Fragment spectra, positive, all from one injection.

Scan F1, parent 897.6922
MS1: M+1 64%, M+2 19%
67.0545: 6% = C5H7+,
81.0701: 10% = C6H9+,
83.0858: 3% = C6H11+,
91.9525: 13%,
93.0703: 8% = C7H9+,
95.0860: 10% = C7H11+,
107.0858: 5% = C8H11+,
109.1017: 6% = C8H13+,
121.1016: 7% = C9H13+,
123.1174: 3% = C9H15+,
135.1174: 5% = C10H15+,
161.1335: 3% = C12H17+,
163.1487: 3% = C12H19+,
277.2166: 6%,
321.2403: 4% = C18H34NaO3+,
595.4717: 10%,
597.4902: 17%,
615.4982: 6%,
617.4559: 14%,
619.4715: 30%,
641.5134: 3%,
897.6974: 100% = precursor
What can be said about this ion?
Likely formula C57H94O6 ([M+Na]+, ion C57H94NaO6+). Class: Glycerolipids. It comes off at 1128 s. Collision energy 27.5.

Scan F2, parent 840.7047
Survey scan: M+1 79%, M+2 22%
67.0546: 37% = C5H7+,
71.0859: 23% = C5H11+,
81.0702: 60% = C6H9+,
83.0858: 23% = C6H11+,
85.1014: 21% = C6H13+,
91.0546: 21% = C7H7+,
93.0703: 22% = C7H9+,
95.0859: 68% = C7H11+,
105.0703: 24% = C8H9+,
107.0858: 20% = C8H11+,
109.1016: 47% = C8H13+,
119.0859: 27% = C9H11+,
121.1016: 27% = C9H13+,
123.1172: 27% = C9H15+,
133.1015: 25% = C10H13+,
183.1750: 23% = C12H23O+,
203.1801: 37% = C15H23+,
257.2116: 40% = C15H29O3+,
269.2277: 17% = C20H29+,
337.2753: 21% = C21H37O3+,
519.4424: 100% = C33H59O4+,
543.4444: 19% = C35H59O4+
Annotation?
Lipid: TG 50:6 (C53H90O6, [M+NH4]+). It comes off at 1122 s. Collision energy 27.5.

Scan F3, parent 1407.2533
97.1018: 3%,
109.1015: 10% = C8H13+,
123.1174: 4%,
137.1330: 2%,
155.1435: 2%,
165.1648: 2%,
183.1749: 16% = C12H23O+,
211.2059: 4%,
239.2379: 4% = C16H31O+,
257.2124: 1%,
411.3494: 4% = C25H47O4+,
439.3795: 57% = C27H51O4+,
467.4108: 45% = C29H55O4+,
467.4792: 1%,
495.4424: 100% = C31H59O4+,
523.4739: 7%,
744.6163: 1%
Annotation?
Tentative composition C86H168NO12+. It comes off at 1125 s. Collision energy 27.5.

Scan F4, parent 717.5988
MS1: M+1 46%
57.0704: 10% = C4H9+,
71.0859: 7% = C5H11+,
81.0702: 5% = C6H9+,
83.0859: 7% = C6H11+,
85.1016: 7% = C6H13+,
91.9506: 12%,
95.0860: 10% = C7H11+,
97.1017: 4% = C7H13+,
109.1015: 7% = C8H13+,
183.1751: 12% = C12H23O+,
411.3486: 5%,
433.3314: 3% = C25H46NaO4+,
439.3808: 17%,
461.3640: 12% = C27H50NaO4+,
467.4117: 13%,
489.3960: 8% = C29H54NaO4+,
495.4425: 26%,
502.0111: 3%,
517.4231: 19% = C31H58NaO4+,
523.4746: 4%,
545.4551: 5% = C33H62NaO4+,
717.6030: 100% = precursor
Annotation?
Likely formula C43H82O6 ([M+Na]+, ion C43H82NaO6+). Class: Glycerolipids. It comes off at 1133 s. Collision energy 27.5.

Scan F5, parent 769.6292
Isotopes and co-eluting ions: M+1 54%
57.0704: 5% = C4H9+,
67.0546: 4% = C5H7+,
71.0860: 6% = C5H11+,
81.0703: 7% = C6H9+,
83.0859: 3% = C6H11+,
85.1015: 4% = C6H13+,
91.9507: 6%,
95.0859: 11% = C7H11+,
97.1016: 4% = C7H13+,
109.1014: 9% = C8H13+,
123.1176: 2% = C9H15+,
183.1756: 6% = C12H23O+,
211.2071: 3% = C14H27O+,
263.2391: 2% = C18H31O+,
467.4116: 20%,
487.3792: 2%,
489.3933: 16%,
519.4418: 12%,
541.4252: 17% = C33H58NaO4+,
547.4745: 15%,
569.4577: 15% = C35H62NaO4+,
769.6345: 100% = precursor
What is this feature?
Likely formula C47H86O6 ([M+Na]+, ion C47H86NaO6+). Class: Glycerolipids. It comes off at 1129 s. Collision energy 27.5.

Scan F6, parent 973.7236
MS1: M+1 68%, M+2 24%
79.0546: 4% = C6H7+,
81.0702: 11% = C6H9+,
91.0545: 8% = C7H7+,
91.9527: 4%,
93.0703: 6% = C7H9+,
95.0858: 9% = C7H11+,
105.0705: 4% = C8H9+,
109.1020: 3% = C8H13+,
117.0705: 4% = C9H9+,
119.0864: 6% = C9H11+,
121.1021: 4% = C9H13+,
131.0867: 3% = C10H11+,
133.1023: 7% = C10H13+,
147.1180: 3% = C11H15+,
337.2740: 8%,
351.2314: 9%,
623.5060: 4%,
645.4881: 29%,
647.5052: 10%,
669.4890: 38%,
693.4868: 17%,
973.7289: 100% = precursor
Annotation?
Likely formula C63H98O6 ([M+Na]+, ion C63H98NaO6+). Class: Glycerolipids. It comes off at 1148 s. Collision energy 27.5.

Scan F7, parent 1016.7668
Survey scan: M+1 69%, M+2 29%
79.0544: 65% = C6H7+,
81.0700: 44% = C6H9+,
91.0545: 100% = C7H7+,
93.0703: 72% = C7H9+,
95.0858: 43% = C7H11+,
105.0702: 60% = C8H9+,
107.0858: 42% = C8H11+,
117.0703: 36% = C9H9+,
119.0860: 76% = C9H11+,
121.1018: 38% = C9H13+,
131.0861: 52% = C10H11+,
133.1017: 55% = C10H13+,
143.0859: 38% = C11H11+,
145.1016: 54% = C11H13+,
147.1176: 25% = C11H15+,
157.1017: 30% = C12H13+,
161.1332: 23% = C12H17+,
171.1173: 32% = C13H15+,
203.1806: 28% = C15H23+,
282.2796: 35% = C18H36NO+,
308.2962: 95% = C20H38NO+,
310.3098: 23% = C20H40NO+
What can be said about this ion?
Ion formula C67H102NO6+; adduct and structure open. It comes off at 1116 s. Collision energy 27.5.

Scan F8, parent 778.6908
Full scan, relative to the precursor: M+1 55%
57.0705: 19% = C4H9+,
67.0547: 21% = C5H7+,
81.0702: 28% = C6H9+,
83.0858: 15% = C6H11+,
84.9078: 11%,
91.9506: 100%,
95.0858: 43% = C7H11+,
97.1017: 28% = C7H13+,
109.1015: 15% = C8H13+,
111.1178: 12% = C8H15+,
121.1020: 31% = C9H13+,
123.1175: 26% = C9H15+,
330.0888: 12%,
379.9451: 13%,
435.2383: 14%,
479.4104: 14% = C30H55O4+,
493.4258: 26% = C31H57O4+,
507.4422: 47% = C32H59O4+,
539.0385: 11%,
561.4871: 17% = C36H65O4+,
581.6761: 16%
What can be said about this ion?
Lipid: TG 45:2 (C48H88O6, [M+NH4]+). Sum composition; the individual chains are not resolved. It comes off at 1149 s. Collision energy 27.5.

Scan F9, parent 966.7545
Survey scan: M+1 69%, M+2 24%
67.0546: 73% = C5H7+,
79.0545: 71% = C6H7+,
81.0701: 100% = C6H9+,
91.0545: 76% = C7H7+,
93.0703: 64% = C7H9+,
95.0858: 79% = C7H11+,
105.0703: 44% = C8H9+,
107.0860: 54% = C8H11+,
109.1017: 43% = C8H13+,
117.0704: 48% = C9H9+,
119.0861: 60% = C9H11+,
121.1017: 52% = C9H13+,
129.0702: 30% = C10H9+,
131.0859: 60% = C10H11+,
133.1016: 48% = C10H13+,
145.1017: 43% = C11H13+,
147.1177: 28% = C11H15+,
159.1177: 33% = C12H15+,
161.1331: 32% = C12H17+,
201.1644: 34% = C15H21+,
337.2746: 46% = C21H37O3+,
647.5053: 39% = C43H67O4+
What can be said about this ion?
Likely formula C63H96O6 ([M+NH4]+, ion C63H100NO6+). It comes off at 1115 s. Collision energy 27.5.

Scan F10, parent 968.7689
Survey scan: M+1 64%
67.0546: 85% = C5H7+,
69.0703: 37% = C5H9+,
79.0548: 55% = C6H7+,
81.0702: 79% = C6H9+,
91.0544: 76% = C7H7+,
91.9513: 85%,
93.0700: 97% = C7H9+,
95.0859: 100% = C7H11+,
105.0705: 47% = C8H9+,
107.0862: 53% = C8H11+,
109.1020: 51% = C8H13+,
117.0705: 40% = C9H9+,
119.0862: 50% = C9H11+,
121.1020: 63% = C9H13+,
123.1175: 34% = C9H15+,
131.0859: 76% = C10H11+,
133.1021: 57% = C10H13+,
135.1176: 32% = C10H15+,
145.1016: 40% = C11H13+,
159.1178: 37% = C12H15+,
337.2760: 30% = C21H37O3+,
623.5031: 46% = C41H67O4+
Which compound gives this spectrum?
Ion formula C63H102NO6+; adduct and structure open. Class: Glycerolipids. It comes off at 1138 s. Collision energy 27.5.

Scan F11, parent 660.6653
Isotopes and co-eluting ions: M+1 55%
59.0436: 5%,
91.9484: 10%,
91.9543: 13%,
140.9998: 6%,
252.2694: 10% = C17H34N+,
264.2693: 100% = C18H34N+,
282.2802: 17% = C18H36NO+,
292.2974: 7%
Best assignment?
Level 3: Cer 18:1;O2/26:0 | C44H87NO3 | [M+H-H2O]+. It comes off at 1142 s. Collision energy 27.5.

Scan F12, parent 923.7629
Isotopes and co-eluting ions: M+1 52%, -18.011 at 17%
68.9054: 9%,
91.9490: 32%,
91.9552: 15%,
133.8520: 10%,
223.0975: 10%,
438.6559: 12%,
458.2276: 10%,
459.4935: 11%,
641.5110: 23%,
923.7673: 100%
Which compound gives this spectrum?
No annotation. It comes off at 1128 s. Collision energy 27.5.

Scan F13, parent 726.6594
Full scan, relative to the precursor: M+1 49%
57.0704: 22% = C4H9+,
71.0858: 20% = C5H11+,
81.0703: 22% = C6H9+,
83.0859: 13% = C6H11+,
85.1015: 17% = C6H13+,
91.9536: 38%,
95.0859: 46% = C7H11+,
97.1014: 15% = C7H13+,
109.1019: 35% = C8H13+,
123.1173: 17% = C9H15+,
183.1748: 44% = C12H23O+,
211.2055: 14% = C14H27O+,
439.3809: 52% = C27H51O4+,
439.4334: 12%,
467.4091: 21% = C29H55O4+,
481.4266: 30% = C30H57O4+,
509.4594: 100% = C32H61O4+
Annotation?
[M+NH4]+ of TG 41:0, C44H84O6 (rule-based lipid annotation). It comes off at 1139 s. Collision energy 27.5.

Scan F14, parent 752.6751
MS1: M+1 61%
57.0703: 50% = C4H9+,
67.0546: 20% = C5H7+,
69.0702: 19% = C5H9+,
71.0858: 42% = C5H11+,
81.0702: 41% = C6H9+,
83.0856: 35% = C6H11+,
85.1013: 32% = C6H13+,
95.0858: 89% = C7H11+,
97.1016: 29% = C7H13+,
109.1016: 45% = C8H13+,
121.1019: 15% = C9H13+,
123.1173: 22% = C9H15+,
135.1173: 14% = C10H15+,
183.1748: 42% = C12H23O+,
211.2063: 16% = C14H27O+,
439.3803: 22% = C27H51O4+,
453.3950: 40% = C28H53O4+,
467.4101: 60% = C29H55O4+,
493.4255: 17% = C31H57O4+,
507.4425: 69% = C32H59O4+,
521.4583: 23% = C33H61O4+,
535.4745: 100% = C34H63O4+
Annotation?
[M+NH4]+ of TG 43:1, C46H86O6 (rule-based lipid annotation). It comes off at 1149 s. Collision energy 27.5.

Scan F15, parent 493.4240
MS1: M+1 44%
55.0548: 22% = C4H7+,
57.0704: 72% = C4H9+,
67.0546: 34% = C5H7+,
69.0703: 42% = C5H9+,
71.0858: 64% = C5H11+,
81.0702: 86% = C6H9+,
83.0859: 75% = C6H11+,
85.1014: 38% = C6H13+,
91.9525: 20%,
93.0367: 13%,
93.0703: 14% = C7H9+,
95.0859: 100% = C7H11+,
97.1015: 43% = C7H13+,
107.0859: 15% = C8H11+,
109.1015: 65% = C8H13+,
111.1172: 14% = C8H15+,
121.1014: 41% = C9H13+,
123.1174: 33% = C9H15+,
135.1171: 28% = C10H15+,
165.1649: 14% = C12H21+,
183.1754: 32% = C12H23O+,
493.4265: 66% = precursor
Which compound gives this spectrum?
Tentative composition C31H57O4+. It comes off at 1116 s. Collision energy 27.5.

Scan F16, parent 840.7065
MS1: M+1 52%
67.0545: 25% = C5H7+,
69.0702: 11% = C5H9+,
71.0858: 37% = C5H11+,
81.0702: 32% = C6H9+,
83.0857: 25% = C6H11+,
85.1015: 30% = C6H13+,
91.0545: 14% = C7H7+,
91.9491: 10%,
93.0700: 15% = C7H9+,
95.0858: 56% = C7H11+,
97.1015: 13% = C7H13+,
107.0859: 12% = C8H11+,
109.1016: 39% = C8H13+,
117.0704: 11% = C9H9+,
119.0864: 11% = C9H11+,
121.1017: 11% = C9H13+,
123.1174: 16% = C9H15+,
131.0858: 15% = C10H11+,
183.1745: 21% = C12H23O+,
239.2384: 10% = C16H31O+,
495.4422: 100% = C31H59O4+,
567.4467: 17% = C37H59O4+
Which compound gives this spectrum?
triacylglycerol; TG 50:6; C53H90O6; [M+NH4]+. It comes off at 1148 s. Collision energy 27.5.

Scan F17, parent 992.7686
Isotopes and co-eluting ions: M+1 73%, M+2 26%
79.0545: 49% = C6H7+,
81.0701: 100% = C6H9+,
91.0545: 86% = C7H7+,
93.0703: 69% = C7H9+,
95.0858: 93% = C7H11+,
105.0702: 45% = C8H9+,
107.0860: 41% = C8H11+,
109.1017: 36% = C8H13+,
117.0702: 47% = C9H9+,
119.0859: 58% = C9H11+,
121.1017: 42% = C9H13+,
123.1174: 24% = C9H15+,
129.0703: 26% = C10H9+,
131.0861: 53% = C10H11+,
133.1018: 44% = C10H13+,
143.0863: 24% = C11H11+,
145.1016: 34% = C11H13+,
147.1172: 30% = C11H15+,
159.1172: 28% = C12H15+,
171.1173: 23% = C13H15+,
203.1808: 24% = C15H23+,
647.5049: 82% = C43H67O4+
Best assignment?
Level 3: TG 62:14 | C65H98O6 | [M+NH4]+. It comes off at 1133 s. Collision energy 27.5.

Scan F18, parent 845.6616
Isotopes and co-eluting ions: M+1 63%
71.0858: 6% = C5H11+,
81.0701: 8% = C6H9+,
85.1014: 5% = C6H13+,
91.9540: 11%,
93.9627: 7%,
95.0858: 13% = C7H11+,
109.1018: 7% = C8H13+,
129.8960: 4%,
245.7909: 4%,
351.2301: 11%,
357.3976: 4%,
427.1177: 4%,
495.4435: 23%,
517.4213: 16% = C31H58NaO4+,
547.4576: 4%,
589.4185: 13%,
595.4769: 5% = C39H63O4+,
596.7911: 4%,
617.4561: 12% = C39H62NaO4+,
623.5016: 5%,
645.4832: 12% = C41H66NaO4+,
845.6643: 100% = precursor
Best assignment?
Tentative composition C53H90NaO6+. It comes off at 1146 s. Collision energy 27.5.

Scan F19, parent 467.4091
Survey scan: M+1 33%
57.0705: 95% = C4H9+,
71.0861: 94% = C5H11+,
73.9668: 20%,
77.9782: 23%,
78.9005: 26%,
81.0704: 64% = C6H9+,
85.1018: 46% = C6H13+,
95.0862: 100% = C7H11+,
109.1017: 59% = C8H13+,
141.0492: 25%,
145.0487: 24% = C6H9O4+,
183.1757: 52% = C12H23O+,
467.4140: 74% = precursor
Annotation?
Tentative composition C29H55O4+. Class: Glycerolipids. It comes off at 1112 s. Collision energy 27.5.

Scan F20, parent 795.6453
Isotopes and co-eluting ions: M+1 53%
57.0704: 4% = C4H9+,
67.0548: 5% = C5H7+,
71.0861: 4% = C5H11+,
81.0703: 8% = C6H9+,
83.0862: 4% = C6H11+,
91.9513: 14%,
95.0859: 10% = C7H11+,
97.1021: 4% = C7H13+,
109.1020: 4% = C8H13+,
121.1021: 4% = C9H13+,
123.1178: 3% = C9H15+,
155.1445: 4% = C10H19O+,
491.4123: 11%,
493.4283: 17%,
513.3975: 13% = C33H53O4+,
515.4090: 15%,
519.4421: 4%,
541.4259: 6%,
595.4708: 5% = C37H64NaO4+,
601.5217: 7%,
623.5073: 9% = C39H68NaO4+,
795.6502: 100% = precursor
Annotation?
Likely formula C49H88O6 ([M+Na]+, ion C49H88NaO6+). Class: Glycerolipids. It comes off at 1133 s. Collision energy 27.5.

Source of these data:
Instrument: Thermo Q Exactive Orbitrap
Study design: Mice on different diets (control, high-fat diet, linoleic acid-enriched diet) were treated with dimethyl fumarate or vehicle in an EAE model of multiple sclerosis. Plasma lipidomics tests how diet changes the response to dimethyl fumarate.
Run type: pooled QC
Run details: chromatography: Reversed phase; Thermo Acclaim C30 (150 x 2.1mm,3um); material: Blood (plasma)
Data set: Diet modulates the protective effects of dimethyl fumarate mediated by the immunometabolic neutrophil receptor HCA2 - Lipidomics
